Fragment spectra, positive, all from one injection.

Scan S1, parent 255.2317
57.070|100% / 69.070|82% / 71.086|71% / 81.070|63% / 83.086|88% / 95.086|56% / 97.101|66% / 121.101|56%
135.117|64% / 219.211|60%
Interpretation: Ion formula C16H31O2+; adduct and structure open. Class: Fatty Acyls. tR 338 s.
Peak assignments: 219.211 = C16H27+ loss of 2 H2O; 97.101 = C7H13+; 95.086 = C7H11+; 83.086 = C6H11+; 81.070 = C6H9+; 71.086 = C5H11+; 69.070 = C5H9+; 57.070 = C4H9+

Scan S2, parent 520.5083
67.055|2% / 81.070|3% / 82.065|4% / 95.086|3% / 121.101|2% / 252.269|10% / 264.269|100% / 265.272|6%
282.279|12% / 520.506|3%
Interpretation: ceramide; Cer 18:1;O2/16:0; C34H67NO3; [M+H-H2O]+. tR 342 s.
Peak assignments: 520.506 = C34H66NO2+ precursor; 282.279 = C18H36NO+; 264.269 = C18H34N+; 252.269 = C17H34N+; 82.065 = C5H8N+

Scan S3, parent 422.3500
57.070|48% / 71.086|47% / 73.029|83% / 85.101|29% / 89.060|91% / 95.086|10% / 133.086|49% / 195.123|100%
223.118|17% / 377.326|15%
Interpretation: Ion C22H48NO6+, likely [M+NH4]+ of C22H44O6; structure open. Class: Carboxylic acids and derivatives. tR 342 s.
Structure candidates for C22H44O6 [M+NH4]+, most likely first: CCCCCCCCCCCCCOCCOCCOCCOCCOC=O (in silico), p=0.20; something else, p=0.80
Peak assignments: 377.326 = C21H45O5+ loss of CH3NO; 223.118 = C9H19O6+; 195.123 = C8H19O5+; 95.086 = C7H11+; 85.101 = C6H13+; 73.029 = C3H5O2+; 71.086 = C5H11+; 57.070 = C4H9+

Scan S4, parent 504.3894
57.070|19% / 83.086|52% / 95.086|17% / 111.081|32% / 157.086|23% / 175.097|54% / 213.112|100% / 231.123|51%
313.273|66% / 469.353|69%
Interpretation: Ion C27H54NO7+, likely [M+NH4]+ of C27H50O7; structure open. Class: Glycerolipids. tR 345 s.
Peak assignments: 469.353 = C27H49O6+ loss of H2O + NH3; 313.273 = C19H37O3+; 231.123 = C11H19O5+; 213.112 = C11H17O4+; 175.097 = C8H15O4+; 157.086 = C8H13O3+; 111.081 = C7H11O+; 95.086 = C7H11+; 83.086 = C6H11+; 57.070 = C4H9+

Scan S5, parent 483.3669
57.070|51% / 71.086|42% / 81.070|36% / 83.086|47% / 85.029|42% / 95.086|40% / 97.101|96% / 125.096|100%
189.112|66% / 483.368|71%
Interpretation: Ion formula C28H51O6+; adduct and structure open. May be an in-source fragment. tR 347 s.
Peak assignments: 483.368 = C28H51O6+ precursor; 189.112 = C9H17O4+; 97.101 = C7H13+; 95.086 = C7H11+; 85.029 = C4H5O2+; 83.086 = C6H11+; 81.070 = C6H9+; 71.086 = C5H11+; 57.070 = C4H9+

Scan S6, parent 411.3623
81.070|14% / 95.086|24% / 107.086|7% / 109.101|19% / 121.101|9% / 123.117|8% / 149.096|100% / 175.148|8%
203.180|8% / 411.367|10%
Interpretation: Ion formula C29H47O+; adduct and structure open. tR 347 s.
Peak assignments: 411.367 = C29H47O+ precursor; 203.180 = C15H23+; 175.148 = C13H19+; 149.096 = C10H13O+; 123.117 = C9H15+; 109.101 = C8H13+; 107.086 = C8H11+; 95.086 = C7H11+; 81.070 = C6H9+

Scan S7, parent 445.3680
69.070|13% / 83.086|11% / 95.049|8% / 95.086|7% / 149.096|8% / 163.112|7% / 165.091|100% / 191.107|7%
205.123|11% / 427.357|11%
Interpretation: Ion formula C29H49O3+; adduct and structure open. Class: Prenol lipids. tR 348 s.
Peak assignments: 427.357 = C29H47O2+ loss of H2O; 205.123 = C13H17O2+; 191.107 = C12H15O2+; 165.091 = C10H13O2+; 163.112 = C11H15O+; 149.096 = C10H13O+; 95.086 = C7H11+; 95.049 = C6H7O+; 83.086 = C6H11+; 69.070 = C5H9+

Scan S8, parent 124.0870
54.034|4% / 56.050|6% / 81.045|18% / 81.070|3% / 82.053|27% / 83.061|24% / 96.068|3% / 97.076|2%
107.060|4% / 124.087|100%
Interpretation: Ion formula C6H10N3+; adduct and structure open. tR 348 s.
Peak assignments: 124.087 = C6H10N3+ precursor; 107.060 = C6H7N2+ loss of NH3; 97.076 = C5H9N2+ loss of HCN; 83.061 = C4H7N2+ loss of C2H3N; 81.045 = C4H5N2+ loss of C2H5N; 56.050 = C3H6N+ loss of C3H4N2; 54.034 = C3H4N+ loss of C3H6N2

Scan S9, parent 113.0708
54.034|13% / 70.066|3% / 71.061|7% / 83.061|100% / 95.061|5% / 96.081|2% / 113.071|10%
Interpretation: Ion formula C5H9N2O+; adduct and structure open. tR 355 s.
Structure candidates for C5H8N2O [M+H]+, most likely first: 2H-pyrimidin-1-ylmethanol, OCN1C=CC=NC1, p=0.24; N#CCCN1COC1 (in silico), p=0.03; something else, p=0.73
Peak assignments: 113.071 = C5H9N2O+ precursor; 95.061 = C5H7N2+ loss of H2O; 83.061 = C4H7N2+ loss of CH2O; 71.061 = C3H7N2+ loss of C2H2O; 54.034 = C3H4N+ loss of C2H5NO

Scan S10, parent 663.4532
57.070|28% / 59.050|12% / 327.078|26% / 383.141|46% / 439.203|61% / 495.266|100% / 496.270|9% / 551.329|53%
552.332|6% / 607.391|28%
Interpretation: Tentative: Tris(2,4-di-tert-butylphenyl)phosphate (C42H63O4P, [M+H]+), CC(C)(C)c1ccc(OP(=O)(Oc2ccc(C(C)(C)C)cc2C(C)(C)C)Oc2ccc(C(C)(C)C)cc2C(C)(C)C)c(C(C)(C)C)c1, or a close isomer. (Organic acids and derivatives / Organic phosphoric acids and derivatives). tR 357 s.
Peak assignments: 607.391 = C38H56O4P+ loss of C4H8; 551.329 = C34H48O4P+; 495.266 = C30H40O4P+; 439.203 = C26H32O4P+; 383.141 = C22H24O4P+; 327.078 = C18H16O4P+

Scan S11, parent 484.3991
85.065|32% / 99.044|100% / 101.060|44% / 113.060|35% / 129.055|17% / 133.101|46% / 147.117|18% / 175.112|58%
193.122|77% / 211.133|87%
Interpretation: Ion C28H54NO5+, likely [M+NH4]+ of C28H50O5; structure open. tR 359 s.
Peak assignments: 211.133 = C12H19O3+; 193.122 = C12H17O2+; 175.112 = C12H15O+; 147.117 = C11H15+; 129.055 = C6H9O3+; 113.060 = C6H9O2+; 101.060 = C5H9O2+; 99.044 = C5H7O2+; 85.065 = C5H9O+

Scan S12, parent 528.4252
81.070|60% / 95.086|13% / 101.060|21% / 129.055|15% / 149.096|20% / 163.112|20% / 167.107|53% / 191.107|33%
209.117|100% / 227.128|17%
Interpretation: Ion C30H58NO6+, likely [M+NH4]+ of C30H54O6; structure open. tR 365 s.
Peak assignments: 227.128 = C12H19O4+; 209.117 = C12H17O3+; 191.107 = C12H15O2+; 167.107 = C10H15O2+; 163.112 = C11H15O+; 149.096 = C10H13O+; 129.055 = C6H9O3+; 101.060 = C5H9O2+; 95.086 = C7H11+; 81.070 = C6H9+

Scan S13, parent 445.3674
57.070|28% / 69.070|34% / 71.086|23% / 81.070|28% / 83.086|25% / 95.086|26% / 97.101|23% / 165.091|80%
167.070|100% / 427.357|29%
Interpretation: Ion formula C29H49O3+; adduct and structure open. tR 369 s.
Peak assignments: 427.357 = C29H47O2+ loss of H2O; 167.070 = C9H11O3+; 165.091 = C10H13O2+; 97.101 = C7H13+; 95.086 = C7H11+; 83.086 = C6H11+; 81.070 = C6H9+; 71.086 = C5H11+; 69.070 = C5H9+; 57.070 = C4H9+

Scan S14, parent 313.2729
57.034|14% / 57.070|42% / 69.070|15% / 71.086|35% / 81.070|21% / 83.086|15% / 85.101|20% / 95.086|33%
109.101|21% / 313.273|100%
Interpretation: Ion formula C19H37O3+; adduct and structure open. Class: Glycerolipids. tR 369 s.
Peak assignments: 313.273 = C19H37O3+ precursor; 109.101 = C8H13+; 95.086 = C7H11+; 85.101 = C6H13+; 83.086 = C6H11+; 81.070 = C6H9+; 71.086 = C5H11+; 69.070 = C5H9+; 57.070 = C4H9+; 57.034 = C3H5O+

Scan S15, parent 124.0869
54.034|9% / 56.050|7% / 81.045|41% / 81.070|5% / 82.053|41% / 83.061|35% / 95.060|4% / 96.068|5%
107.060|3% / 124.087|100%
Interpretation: Ion formula C6H10N3+; adduct and structure open. tR 371 s.
Peak assignments: 124.087 = C6H10N3+ precursor; 107.060 = C6H7N2+ loss of NH3; 95.060 = C5H7N2+ loss of CH3N; 83.061 = C4H7N2+ loss of C2H3N; 81.045 = C4H5N2+ loss of C2H5N; 56.050 = C3H6N+ loss of C3H4N2; 54.034 = C3H4N+ loss of C3H6N2

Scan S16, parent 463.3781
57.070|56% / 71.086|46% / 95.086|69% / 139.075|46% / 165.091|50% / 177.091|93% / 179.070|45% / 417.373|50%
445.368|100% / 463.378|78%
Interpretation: Ion formula C29H51O4+; adduct and structure open. tR 371 s.
Peak assignments: 463.378 = C29H51O4+ precursor; 445.368 = C29H49O3+ loss of H2O; 417.373 = C28H49O2+ loss of CH2O2; 179.070 = C10H11O3+; 177.091 = C11H13O2+; 165.091 = C10H13O2+; 139.075 = C8H11O2+; 95.086 = C7H11+; 71.086 = C5H11+; 57.070 = C4H9+

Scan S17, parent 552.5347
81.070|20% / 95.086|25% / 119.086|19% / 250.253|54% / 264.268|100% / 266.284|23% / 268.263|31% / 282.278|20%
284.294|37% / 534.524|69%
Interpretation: Cer 35:1;O2, C35H69NO3, [M+H]+; ceramide by its class-specific fragments. tR 381 s.
Peak assignments: 534.524 = C35H68NO2+ loss of H2O; 284.294 = C18H38NO+; 282.278 = C18H36NO+; 268.263 = C17H34NO+; 266.284 = C18H36N+; 264.268 = C18H34N+; 250.253 = C17H32N+; 119.086 = C9H11+; 95.086 = C7H11+; 81.070 = C6H9+

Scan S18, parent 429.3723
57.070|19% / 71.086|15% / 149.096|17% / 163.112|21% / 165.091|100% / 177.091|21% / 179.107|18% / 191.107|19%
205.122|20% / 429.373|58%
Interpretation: Ion formula C29H49O2+; adduct and structure open. Class: Prenol lipids. tR 390 s.
Peak assignments: 429.373 = C29H49O2+ precursor; 205.122 = C13H17O2+; 191.107 = C12H15O2+; 179.107 = C11H15O2+; 177.091 = C11H13O2+; 165.091 = C10H13O2+; 163.112 = C11H15O+; 149.096 = C10H13O+; 71.086 = C5H11+; 57.070 = C4H9+

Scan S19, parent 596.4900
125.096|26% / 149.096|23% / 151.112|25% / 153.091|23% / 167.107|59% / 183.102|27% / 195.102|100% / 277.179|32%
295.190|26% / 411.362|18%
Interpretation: Ion C35H66NO6+, likely [M+NH4]+ of C35H62O6; structure open. tR 392 s.
Peak assignments: 295.190 = C17H27O4+; 277.179 = C17H25O3+; 195.102 = C11H15O3+; 183.102 = C10H15O3+; 167.107 = C10H15O2+; 153.091 = C9H13O2+; 151.112 = C10H15O+; 149.096 = C10H13O+

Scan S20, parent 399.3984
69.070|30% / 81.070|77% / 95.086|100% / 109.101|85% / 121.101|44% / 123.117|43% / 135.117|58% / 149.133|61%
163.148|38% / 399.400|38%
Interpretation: Ion formula C29H51+; adduct and structure open. Class: Steroids and steroid derivatives. tR 393 s.
Peak assignments: 399.400 = C29H51+ precursor; 163.148 = C12H19+; 149.133 = C11H17+; 123.117 = C9H15+; 109.101 = C8H13+; 95.086 = C7H11+; 81.070 = C6H9+; 69.070 = C5H9+

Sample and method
Species: Homo sapiens
Acquired on: Q Exactive
Extract: ethanol-water (9:1)
Clinical group: healthy
Method: C18 positive ESI, Q Exactive
Material: feces
Project: Amerindians UrbanizationGradient
